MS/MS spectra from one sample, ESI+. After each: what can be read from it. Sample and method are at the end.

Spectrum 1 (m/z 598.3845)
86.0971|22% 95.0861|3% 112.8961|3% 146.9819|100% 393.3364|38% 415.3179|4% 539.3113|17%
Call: C30H58NNaO7P+; most likely C30H58NO7P as [M+Na]+. No structure assigned. Likely class: Glycerophospholipids. Confidence 0.95. Elutes at 968 s.
Peak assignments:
539.3113 C27H49NaO7P+ (C3H9N lost)
393.3364 C23H46NaO3+
146.9819 C2H5NaO4P+
86.0971 C5H12N+

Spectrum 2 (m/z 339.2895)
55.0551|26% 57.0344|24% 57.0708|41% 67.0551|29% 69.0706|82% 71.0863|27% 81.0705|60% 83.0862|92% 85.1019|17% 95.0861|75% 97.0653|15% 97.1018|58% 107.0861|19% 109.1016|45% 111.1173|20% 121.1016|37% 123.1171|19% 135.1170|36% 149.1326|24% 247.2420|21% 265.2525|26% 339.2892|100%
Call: Ion formula C21H39O3+; adduct and structure open. Likely class: Glycerolipids. Confidence 1.00. Elutes at 972 s.
Peak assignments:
339.2892 C21H39O3+ (precursor)
247.2420 C18H31+ (C3H8O3 lost)
149.1326 C11H17+
135.1170 C10H15+
123.1171 C9H15+
121.1016 C9H13+
111.1173 C8H15+
109.1016 C8H13+
107.0861 C8H11+
97.1018 C7H13+
97.0653 C6H9O+
95.0861 C7H11+
85.1019 C6H13+
83.0862 C6H11+
81.0705 C6H9+
71.0863 C5H11+
69.0706 C5H9+
67.0551 C5H7+
57.0708 C4H9+
57.0344 C3H5O+
55.0551 C4H7+

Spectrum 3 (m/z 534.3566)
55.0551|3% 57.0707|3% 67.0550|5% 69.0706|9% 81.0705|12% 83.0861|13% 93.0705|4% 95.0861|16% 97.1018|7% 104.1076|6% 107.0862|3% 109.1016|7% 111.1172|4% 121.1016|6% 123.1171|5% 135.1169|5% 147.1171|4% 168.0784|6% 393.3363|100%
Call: Fragments are those of a lysophosphatidylethanolamine. Mass fits LPE 22:2, C27H52NO7P, as [M+H]+. Elutes at 978 s.
Peak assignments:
168.0784 C5H15NO3P+
135.1169 C10H15+
123.1171 C9H15+
121.1016 C9H13+
111.1172 C8H15+
109.1016 C8H13+
97.1018 C7H13+
95.0861 C7H11+
93.0705 C7H9+
83.0861 C6H11+
81.0705 C6H9+
69.0706 C5H9+
67.0550 C5H7+

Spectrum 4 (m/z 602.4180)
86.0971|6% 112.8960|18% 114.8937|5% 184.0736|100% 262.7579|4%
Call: Ion formula C32H61NO7P+; adduct and structure open. Confidence 1.00. Elutes at 988 s.
Peak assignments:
184.0736 C5H15NO4P+
86.0971 C5H12N+

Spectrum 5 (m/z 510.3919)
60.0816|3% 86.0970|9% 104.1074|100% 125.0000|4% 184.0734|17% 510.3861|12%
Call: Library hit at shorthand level: LPC O-18:0 | C26H56NO6P | [M+H]+. (ether lysophosphatidylcholine). Elutes at 991 s.
Peak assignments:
184.0734 C5H15NO4P+
125.0000 C2H6O4P+
104.1074 C5H14NO+
86.0970 C5H12N+
60.0816 C3H10N+

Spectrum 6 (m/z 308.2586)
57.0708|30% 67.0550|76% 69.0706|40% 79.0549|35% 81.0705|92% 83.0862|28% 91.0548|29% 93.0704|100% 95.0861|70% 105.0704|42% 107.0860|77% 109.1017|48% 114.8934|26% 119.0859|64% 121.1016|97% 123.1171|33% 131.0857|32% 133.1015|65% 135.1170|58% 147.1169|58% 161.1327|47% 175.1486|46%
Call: Ion formula C19H34NO2+; adduct and structure open. Confidence 1.00. Elutes at 995 s.
Peak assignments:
175.1486 C13H19+
161.1327 C12H17+
147.1169 C11H15+
135.1170 C10H15+
133.1015 C10H13+
131.0857 C10H11+
123.1171 C9H15+
121.1016 C9H13+
119.0859 C9H11+
109.1017 C8H13+
107.0860 C8H11+
105.0704 C8H9+
95.0861 C7H11+
93.0704 C7H9+
91.0548 C7H7+
83.0862 C6H11+
81.0705 C6H9+
79.0549 C6H7+
69.0706 C5H9+
67.0550 C5H7+
57.0708 C4H9+

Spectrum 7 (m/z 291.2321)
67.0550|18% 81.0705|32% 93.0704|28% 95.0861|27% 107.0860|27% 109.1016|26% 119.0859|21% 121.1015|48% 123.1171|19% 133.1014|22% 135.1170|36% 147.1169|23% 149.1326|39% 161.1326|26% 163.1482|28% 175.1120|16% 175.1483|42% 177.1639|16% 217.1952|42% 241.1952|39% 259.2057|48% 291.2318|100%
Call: Level 3: related to FA 20:4 methyl ester, with -C2H4 (-28.0313 Da). (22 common, 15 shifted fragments) Ion C19H31O2+, neutral C19H30O2. Most simply C2H4 fewer (chain two carbons shorter), position undetermined. The link is tentative. Elutes at 995 s.
Peak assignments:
291.2318 C19H31O2+ (precursor)
259.2057 C18H27O+ (CH4O lost)
241.1952 C18H25+ (CH6O2 lost)
217.1952 C16H25+ (C3H6O2 lost)
177.1639 C13H21+
175.1483 C13H19+
175.1120 C12H15O+
163.1482 C12H19+
161.1326 C12H17+
149.1326 C11H17+
147.1169 C11H15+
135.1170 C10H15+
133.1014 C10H13+
123.1171 C9H15+
121.1015 C9H13+
119.0859 C9H11+
109.1016 C8H13+
107.0860 C8H11+
95.0861 C7H11+
93.0704 C7H9+
81.0705 C6H9+
67.0550 C5H7+

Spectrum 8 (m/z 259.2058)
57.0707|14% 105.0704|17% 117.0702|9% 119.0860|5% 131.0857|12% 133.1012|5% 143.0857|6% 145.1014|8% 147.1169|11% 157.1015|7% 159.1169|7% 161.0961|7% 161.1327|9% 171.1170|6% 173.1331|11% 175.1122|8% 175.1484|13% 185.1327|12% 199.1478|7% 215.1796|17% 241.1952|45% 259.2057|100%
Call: Ion formula C18H27O+; adduct and structure open. Likely class: Fatty Acyls. Confidence 1.00. Possibly an in-source product of scan 7. Elutes at 998 s.
Peak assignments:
259.2057 C18H27O+ (precursor)
241.1952 C18H25+ (H2O lost)
215.1796 C16H23+ (C2H4O lost)
185.1327 C14H17+ (C4H10O lost)
175.1484 C13H19+ (C5H8O lost)
175.1122 C12H15O+ (C6H12 lost)
173.1331 C13H17+ (C5H10O lost)
171.1170 C13H15+ (C5H12O lost)
161.1327 C12H17+ (C6H10O lost)
161.0961 C11H13O+ (C7H14 lost)
159.1169 C12H15+
157.1015 C12H13+
147.1169 C11H15+
145.1014 C11H13+
143.0857 C11H11+
133.1012 C10H13+
131.0857 C10H11+
119.0860 C9H11+
117.0702 C9H9+
105.0704 C8H9+
57.0707 C4H9+

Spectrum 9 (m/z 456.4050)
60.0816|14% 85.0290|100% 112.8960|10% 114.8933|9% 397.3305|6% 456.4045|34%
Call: Fragments are those of a acylcarnitine. Mass fits CAR 20:0, C27H53NO4, as [M+H]+. Elutes at 998 s.
Peak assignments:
456.4045 C27H54NO4+ (precursor)
85.0290 C4H5O2+
60.0816 C3H10N+

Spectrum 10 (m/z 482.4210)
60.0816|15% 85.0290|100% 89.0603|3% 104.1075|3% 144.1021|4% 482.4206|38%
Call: [M+H]+ of CAR 22:1, C29H55NO4 (rule-based lipid annotation). Elutes at 1001 s.
Peak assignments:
482.4206 C29H56NO4+ (precursor)
85.0290 C4H5O2+
60.0816 C3H10N+

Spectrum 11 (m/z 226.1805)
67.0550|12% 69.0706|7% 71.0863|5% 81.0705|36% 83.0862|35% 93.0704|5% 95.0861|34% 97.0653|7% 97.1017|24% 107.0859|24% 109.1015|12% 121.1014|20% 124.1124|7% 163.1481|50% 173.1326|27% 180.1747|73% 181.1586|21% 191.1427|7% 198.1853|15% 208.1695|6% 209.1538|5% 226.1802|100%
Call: Ion formula C13H24NO2+; adduct and structure open. Confidence 1.00. Elutes at 1015 s.
Chance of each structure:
13-amino-13-oxotridecanoic acid, NC(=O)CCCCCCCCCCCC(=O)O as [M+H-H2O]+ (in silico): 0.09
azacyclotetradecane-2,14-dione, O=C1CCCCCCCCCCCC(=O)N1 as [M+H]+: 0.03
12-(methylamino)-12-oxododecanoic acid, CNC(=O)CCCCCCCCCCC(=O)O as [M+H-H2O]+: 0.03
something else: 0.85
Peak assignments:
226.1802 C13H24NO2+ (precursor)
209.1538 C13H21O2+ (NH3 lost)
208.1695 C13H22NO+ (H2O lost)
198.1853 C12H24NO+ (CO lost)
181.1586 C12H21O+ (CH3NO lost)
180.1747 C12H22N+ (CH2O2 lost)
173.1326 C13H17+ (2 H2O + NH3 lost)
163.1481 C12H19+ (CH5NO2 lost)
124.1124 C8H14N+
121.1014 C9H13+
109.1015 C8H13+
107.0859 C8H11+
97.1017 C7H13+
97.0653 C6H9O+
95.0861 C7H11+
93.0704 C7H9+
83.0862 C6H11+
81.0705 C6H9+
71.0863 C5H11+
69.0706 C5H9+
67.0550 C5H7+

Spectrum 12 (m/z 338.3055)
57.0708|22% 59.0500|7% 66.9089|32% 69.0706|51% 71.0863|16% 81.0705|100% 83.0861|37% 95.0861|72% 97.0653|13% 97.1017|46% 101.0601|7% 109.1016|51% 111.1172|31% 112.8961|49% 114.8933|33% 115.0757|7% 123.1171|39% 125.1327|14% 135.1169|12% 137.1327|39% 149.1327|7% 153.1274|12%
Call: Ion formula C21H40NO2+; adduct and structure open. Confidence 0.99. Elutes at 1031 s.
Peak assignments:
153.1274 C10H17O+
149.1327 C11H17+
137.1327 C10H17+
135.1169 C10H15+
125.1327 C9H17+
123.1171 C9H15+
115.0757 C6H11O2+
111.1172 C8H15+
109.1016 C8H13+
101.0601 C5H9O2+
97.1017 C7H13+
97.0653 C6H9O+
95.0861 C7H11+
83.0861 C6H11+
81.0705 C6H9+
71.0863 C5H11+
69.0706 C5H9+
59.0500 C3H7O+
57.0708 C4H9+

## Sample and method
Species named by the depositors: Bathymodiolus antarcticus|1684310
MS platform: Q Exactive
Study design: Spatial metabolomics of deep-sea mussel gill tissue hosting intracellular symbiotic bacteria. The UPLC-MS/MS assay profiles gill filament extracts from several Bathymodiolus and related mussel species, alongside blanks.
Preparation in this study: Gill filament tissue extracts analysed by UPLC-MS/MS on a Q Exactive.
Sample: material: gill filament
Study: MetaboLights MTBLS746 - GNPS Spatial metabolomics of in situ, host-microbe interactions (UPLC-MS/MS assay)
